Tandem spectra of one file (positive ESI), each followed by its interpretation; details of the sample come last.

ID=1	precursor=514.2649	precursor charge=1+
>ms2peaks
79.0549:549 [C6H7+]
91.0548:730 [C7H7+]
93.0704:329 [C7H9+]
105.0703:499 [C8H9+]
107.0860:299 [C8H11+]
117.0702:446 [C9H9+]
135.0805:495 [C9H11O+]
255.1226:999 [C13H19O5+]
299.1490:750 [C15H23O6+]
479.2273:562 [C25H35O9+ (loss of H2O + NH3)]
$$$$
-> Ion formula C25H40NO10+; adduct and structure open. Confidence 0.90. CE 27.5.

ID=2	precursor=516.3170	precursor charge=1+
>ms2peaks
69.0707:448 [C5H9+]
79.0550:511 [C6H7+]
81.0342:773 [C5H5O+]
81.0705:525 [C6H9+]
93.0704:528 [C7H9+]
127.0391:617 [C6H7O3+]
163.1118:724 [C11H15O+]
209.1174:999 [C12H17O3+]
227.1278:929 [C12H19O4+]
353.1595:728
$$$$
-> Likely formula C26H42O9 ([M+NH4]+, ion C26H46NO9+). Confidence 0.98. CE 27.5.
Candidates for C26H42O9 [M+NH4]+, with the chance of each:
- Pseudomonic acid D, CC(=CC(=O)OCCCCC=CCCC(=O)O)CC1OCC(CC2OC2C(C)C(C)O)C(O)C1O, p=0.14
- other, p=0.86

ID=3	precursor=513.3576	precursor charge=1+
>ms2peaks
71.0500:434 [C4H7O+]
81.0706:340 [C6H9+]
107.0860:391 [C8H11+]
109.1016:495 [C8H13+]
125.0964:540 [C8H13O+]
127.1120:612 [C8H15O+]
145.1014:436 [C11H13+]
155.1068:999 [C9H15O2+]
197.1327:333 [C15H17+]
513.3641:360 [precursor]
$$$$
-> Ion formula C32H49O5+; adduct and structure open. Confidence 0.99. CE 27.5.

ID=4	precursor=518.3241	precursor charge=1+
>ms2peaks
60.0816:180 [C3H10N+]
67.0550:32
71.0738:78
86.0971:533 [C5H12N+]
98.9846:52 [H4O4P+]
104.1074:947 [C5H14NO+]
125.0000:314 [C2H6O4P+]
184.0734:999 [C5H15NO4P+]
500.3130:76
518.3251:172 [precursor]
$$$$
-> Level 3: LPC 18:3 | C26H48NO7P | [M+H]+. CE 27.5.

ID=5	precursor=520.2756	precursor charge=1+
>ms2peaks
69.0343:999 [C4H5O+]
81.0706:460 [C6H9+]
83.0498:455 [C5H7O+]
97.0653:945 [C6H9O+]
105.0704:665 [C8H9+]
133.1013:776 [C10H13+]
143.1068:622 [C8H15O2+]
163.0391:746 [C9H7O3+]
259.0966:889 [C15H15O4+]
260.1001:604
$$$$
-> Likely formula C24H38O11 ([M+NH4]+, ion C24H42NO11+). Confidence 0.95. CE 27.5.

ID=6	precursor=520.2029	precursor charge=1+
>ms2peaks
55.0187:179 [C3H3O+]
69.0343:413 [C4H5O+]
85.0290:467 [C4H5O2+]
87.0083:499 [C3H3O3+]
97.0289:847 [C5H5O2+]
105.0187:273 [C3H5O4+]
105.0703:417 [C8H9+]
115.0393:999 [C5H7O3+]
201.0394:612 [C8H9O6+]
219.0500:644 [C8H11O7+]
$$$$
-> Likely formula C22H30O13 ([M+NH4]+, ion C22H34NO13+). Class: Organooxygen compounds. Confidence 0.98. CE 27.5.

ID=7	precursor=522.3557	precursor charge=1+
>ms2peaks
60.0816:65 [C3H10N+]
71.0738:31
86.0971:291 [C5H12N+]
98.9846:32
104.1075:30
125.0001:203 [C2H6O4P+]
184.0734:999 [C5H15NO4P+]
$$$$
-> Lipid: LPC 18:1 (C26H52NO7P, [M+H]+). Double-bond position and branching are not determined. CE 27.5.

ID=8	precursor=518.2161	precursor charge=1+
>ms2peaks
58.9958:180 [C2H3S+]
76.0222:978 [C2H6NS+]
91.0548:228 [C7H7+]
105.0702:410 [C8H9+]
116.0167:239 [C4H6NOS+]
131.0856:366 [C10H11+]
162.0219:495 [C5H8NO3S+]
179.0484:999 [C5H11N2O3S+]
233.0588:191
308.0907:423 [C15H16O7+•]
$$$$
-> Likely formula C22H35N3O9S ([M+H]+, ion C22H36N3O9S+). Confidence 0.91. CE 27.5.

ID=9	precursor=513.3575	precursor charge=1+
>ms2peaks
67.0551:586 [C5H7+]
79.0549:999 [C6H7+]
81.0706:520 [C6H9+]
91.0548:620 [C7H7+]
93.0704:891 [C7H9+]
95.0861:293 [C7H11+]
105.0703:413 [C8H9+]
121.1014:334 [C9H13+]
147.1169:258 [C11H15+]
513.3574:540 [precursor]
$$$$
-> Ion formula C32H49O5+; adduct and structure open. Confidence 0.99. CE 27.5.

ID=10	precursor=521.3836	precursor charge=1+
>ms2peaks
55.0551:339 [C4H7+]
57.0708:634 [C4H9+]
67.0551:375 [C5H7+]
71.0863:446 [C5H11+]
81.0706:539 [C6H9+]
83.0862:312 [C6H11+]
93.0704:321 [C7H9+]
95.0861:475 [C7H11+]
163.1118:348 [C11H15O+]
521.3837:999 [precursor]
$$$$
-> Ion formula C31H53O6+; adduct and structure open. Confidence 0.97. CE 27.5.

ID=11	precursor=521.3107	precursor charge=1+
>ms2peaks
67.0551:58 [C5H7+]
79.0550:38
81.0706:48 [C6H9+]
89.0393:72 [C7H5+]
95.0863:35
117.0339:217 [C8H5O+]
145.0286:490 [C9H5O2+]
149.0602:49 [C9H9O2+]
177.0548:999 [C10H9O3+]
521.3107:94 [precursor]
$$$$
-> Ion formula C29H45O8+; adduct and structure open. Class: Cinnamic acids and derivatives. Confidence 0.97. CE 27.5.

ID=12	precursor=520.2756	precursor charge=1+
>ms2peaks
69.0343:970 [C4H5O+]
83.0498:337 [C5H7O+]
97.0290:386 [C5H5O2+]
97.0654:999 [C6H9O+]
133.1013:423 [C10H13+]
163.0391:575 [C9H7O3+]
167.1432:774 [C11H19O+]
215.0705:385 [C13H11O3+]
259.0968:934 [C15H15O4+]
260.0999:607
$$$$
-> Likely formula C24H38O11 ([M+NH4]+, ion C24H42NO11+). Confidence 0.95. CE 27.5.

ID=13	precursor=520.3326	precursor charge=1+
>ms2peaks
69.0342:27
85.0290:43
87.0447:88 [C4H7O2+]
89.0603:999 [C4H9O2+ from *CCOCCO]
97.0292:22
131.0704:35 [C6H11O3+]
133.0860:601 [C6H13O3+ from *CCOCCOCCO]
177.1122:214 [C8H17O4+ from *CCOCCOCCOCCO]
221.1385:29 [C10H21O5+ from *CCOCCOCCOCCOCCO]
503.3062:59 [C22H47O12+ (loss of NH3)]
$$$$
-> [M+NH4]+ of undecaethylene glycol (C22H46O12); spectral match. OCCOCCOCCOCCOCCOCCOCCOCCOCCOCCOCCO. CE 27.5.

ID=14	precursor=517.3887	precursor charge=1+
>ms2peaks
67.0551:517 [C5H7+]
79.0549:335 [C6H7+]
81.0706:569 [C6H9+]
91.0548:333 [C7H7+]
93.0704:469 [C7H9+]
95.0861:440 [C7H11+]
105.0703:359 [C8H9+]
107.0859:294 [C8H11+]
119.0858:357 [C9H11+]
517.3900:999 [precursor]
$$$$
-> Ion formula C32H53O5+; adduct and structure open. Confidence 0.98. CE 27.5.

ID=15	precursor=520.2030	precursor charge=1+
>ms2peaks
55.0187:203 [C3H3O+]
69.0343:408 [C4H5O+]
85.0290:461 [C4H5O2+]
87.0083:485 [C3H3O3+]
97.0289:771 [C5H5O2+]
105.0187:230 [C3H5O4+]
105.0703:725 [C8H9+]
115.0393:999 [C5H7O3+]
201.0394:561 [C8H9O6+]
219.0500:539 [C8H11O7+]
$$$$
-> Likely formula C22H30O13 ([M+NH4]+, ion C22H34NO13+). Class: Organooxygen compounds. Confidence 0.96. CE 27.5.

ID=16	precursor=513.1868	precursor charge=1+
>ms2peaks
91.0548:103 [C7H7+]
119.0495:239 [C8H7O+]
147.0441:999 [C9H7O2+]
148.0475:26
$$$$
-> Ion formula C26H29N2O9+; adduct and structure open. Confidence 0.93. CE 27.5.

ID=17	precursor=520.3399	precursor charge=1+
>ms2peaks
60.0816:166 [C3H10N+]
67.0550:40 [C5H7+]
71.0738:73
86.0971:508 [C5H12N+]
98.9846:48 [H4O4P+]
104.1074:924 [C5H14NO+]
125.0000:316 [C2H6O4P+]
184.0734:999 [C5H15NO4P+]
502.3290:80 [C26H49NO6P+ (loss of H2O)]
520.3397:212 [precursor]
$$$$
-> lysophosphatidylcholine; LPC 18:2; C26H50NO7P; [M+H]+. Double-bond position and branching are not determined. CE 27.5.

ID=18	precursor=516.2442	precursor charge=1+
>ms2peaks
69.0344:69 [C4H5O+]
97.0289:61 [C5H5O2+]
97.0654:136 [C6H9O+]
107.0859:64 [C8H11+]
149.0962:999 [C10H13O+]
161.0962:60 [C11H13O+]
179.1069:63 [C11H15O2+]
215.0701:62 [C13H11O3+]
233.1536:797 [C15H21O2+]
259.0968:115 [C15H15O4+]
$$$$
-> Likely formula C24H34O11 ([M+NH4]+, ion C24H38NO11+). Confidence 0.79. CE 27.5.

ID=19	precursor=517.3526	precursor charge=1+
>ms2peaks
67.0550:698 [C5H7+]
79.0549:999 [C6H7+]
81.0342:537 [C5H5O+]
81.0705:612 [C6H9+]
91.0548:701 [C7H7+]
93.0704:839 [C7H9+]
121.1014:556 [C9H13+]
193.1223:505 [C12H17O2+]
211.1326:472 [C12H19O3+]
517.3524:782 [precursor]
$$$$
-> Ion formula C31H49O6+; adduct and structure open. Confidence 0.98. CE 27.5.

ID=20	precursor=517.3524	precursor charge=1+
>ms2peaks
55.0551:402 [C4H7+]
67.0551:954 [C5H7+]
79.0549:581 [C6H7+]
81.0706:999 [C6H9+]
91.0548:439 [C7H7+]
93.0704:533 [C7H9+]
95.0861:526 [C7H11+]
107.0859:296 [C8H11+]
163.1118:291 [C11H15O+]
517.3521:814 [precursor]
$$$$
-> Ion formula C31H49O6+; adduct and structure open. Confidence 0.98. CE 27.5.

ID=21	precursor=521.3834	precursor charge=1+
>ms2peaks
57.0708:558 [C4H9+]
67.0550:353 [C5H7+]
71.0863:418 [C5H11+]
79.0549:305 [C6H7+]
81.0705:439 [C6H9+]
93.0704:271 [C7H9+]
95.0860:441 [C7H11+]
107.0496:286 [C7H7O+]
163.1118:345 [C11H15O+]
521.3836:999 [precursor]
$$$$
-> Ion formula C31H53O6+; adduct and structure open. Confidence 0.99. CE 27.5.

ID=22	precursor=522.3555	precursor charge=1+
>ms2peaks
60.0816:167 [C3H10N+]
71.0738:70
86.0970:498 [C5H12N+]
98.9846:46 [H4O4P+]
104.1074:935 [C5H14NO+]
125.0000:289 [C2H6O4P+]
184.0734:999 [C5H15NO4P+]
504.3441:85
522.3552:210 [precursor]
$$$$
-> Fragments are those of a lysophosphatidylcholine. Mass fits LPC 18:1, C26H52NO7P, as [M+H]+. CE 27.5.

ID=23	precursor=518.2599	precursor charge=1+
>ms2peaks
69.0344:920 [C4H5O+]
85.0291:695 [C4H5O2+]
97.0290:545 [C5H5O2+]
97.0654:916 [C6H9O+]
105.0187:477 [C3H5O4+]
127.0392:543 [C6H7O3+]
163.0392:684 [C9H7O3+]
175.1483:486 [C13H19+]
217.1589:775 [C15H21O+]
259.0967:999 [C15H15O4+]
$$$$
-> Likely formula C24H36O11 ([M+NH4]+, ion C24H40NO11+). Confidence 0.99. CE 27.5.

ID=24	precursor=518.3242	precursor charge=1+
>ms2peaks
60.0816:71 [C3H10N+]
71.0738:37
86.0971:348 [C5H12N+]
98.9847:38
104.1074:33
125.0000:241 [C2H6O4P+]
184.0734:999 [C5H15NO4P+]
$$$$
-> Lipid: LPC 18:3 (C26H48NO7P, [M+H]+). CE 27.5.

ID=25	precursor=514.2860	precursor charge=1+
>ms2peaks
67.0551:179 [C5H7+]
69.0343:190 [C4H5O+]
81.0342:999 [C5H5O+]
83.0861:184 [C6H11+]
95.0496:291 [C6H7O+]
119.0858:180 [C9H11+]
147.0441:304 [C9H7O2+]
193.1223:729 [C12H17O2+]
267.1591:587 [C15H23O4+]
285.1695:739
$$$$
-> Likely formula C22H40O12 ([M+NH4]+, ion C22H44NO12+). Confidence 0.92. CE 27.5.

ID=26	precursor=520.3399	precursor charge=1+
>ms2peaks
60.0816:158 [C3H10N+]
71.0737:73
86.0970:503 [C5H12N+]
104.1074:999 [C5H14NO+]
125.0000:265 [C2H6O4P+]
184.0734:962 [C5H15NO4P+]
417.2971:87
433.2921:224
502.3283:77
520.3465:306 [precursor]
$$$$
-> LPC 18:2, C26H50NO7P, [M+H]+; lysophosphatidylcholine by its class-specific fragments. CE 27.5.

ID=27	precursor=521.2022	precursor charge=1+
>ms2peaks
67.0551:298 [C5H7+]
69.0343:326 [C4H5O+]
83.0498:364 [C5H7O+]
85.0654:479 [C5H9O+]
97.0653:761 [C6H9O+]
163.0391:449 [C9H7O3+]
173.0235:338
215.0704:449 [C13H11O3+]
259.0966:999 [C15H15O4+]
521.2001:443 [precursor]
$$$$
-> Ion formula C26H33O11+; adduct and structure open. Confidence 0.96. CE 27.5.

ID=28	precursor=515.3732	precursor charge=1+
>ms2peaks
67.0551:719 [C5H7+]
79.0549:739 [C6H7+]
81.0706:625 [C6H9+]
91.0548:426 [C7H7+]
93.0704:804 [C7H9+]
95.0860:333 [C7H11+]
107.0860:482 [C8H11+]
121.1014:297 [C9H13+]
135.1169:558 [C10H15+]
515.3732:999 [precursor]
$$$$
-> Ion formula C32H51O5+; adduct and structure open. Confidence 0.99. CE 27.5.

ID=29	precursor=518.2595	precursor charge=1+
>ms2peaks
69.0343:751 [C4H5O+]
85.0290:517 [C4H5O2+]
97.0289:399 [C5H5O2+]
97.0652:847 [C6H9O+]
105.0186:460 [C3H5O4+]
127.0390:403 [C6H7O3+]
163.0390:666 [C9H7O3+]
175.1484:343 [C13H19+]
217.1586:693 [C15H21O+]
259.0966:999 [C15H15O4+]
$$$$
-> Likely formula C24H36O11 ([M+NH4]+, ion C24H40NO11+). Confidence 0.99. CE 27.5.

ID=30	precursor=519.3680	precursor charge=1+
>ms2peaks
55.0551:704 [C4H7+]
67.0551:760 [C5H7+]
69.0707:592 [C5H9+]
79.0549:634 [C6H7+]
81.0706:941 [C6H9+]
83.0862:597 [C6H11+]
93.0704:693 [C7H9+]
95.0860:583 [C7H11+]
121.1014:443 [C9H13+]
519.3678:999 [precursor]
$$$$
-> Ion formula C31H51O6+; adduct and structure open. Confidence 0.93. CE 27.5.

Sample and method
Source given for the study: Lygodium japonicum
Mass spectrometer: Q Exactive
Dataset: Reference metabolome of Lygodium japonicum, several tissues, redundant spectra removed
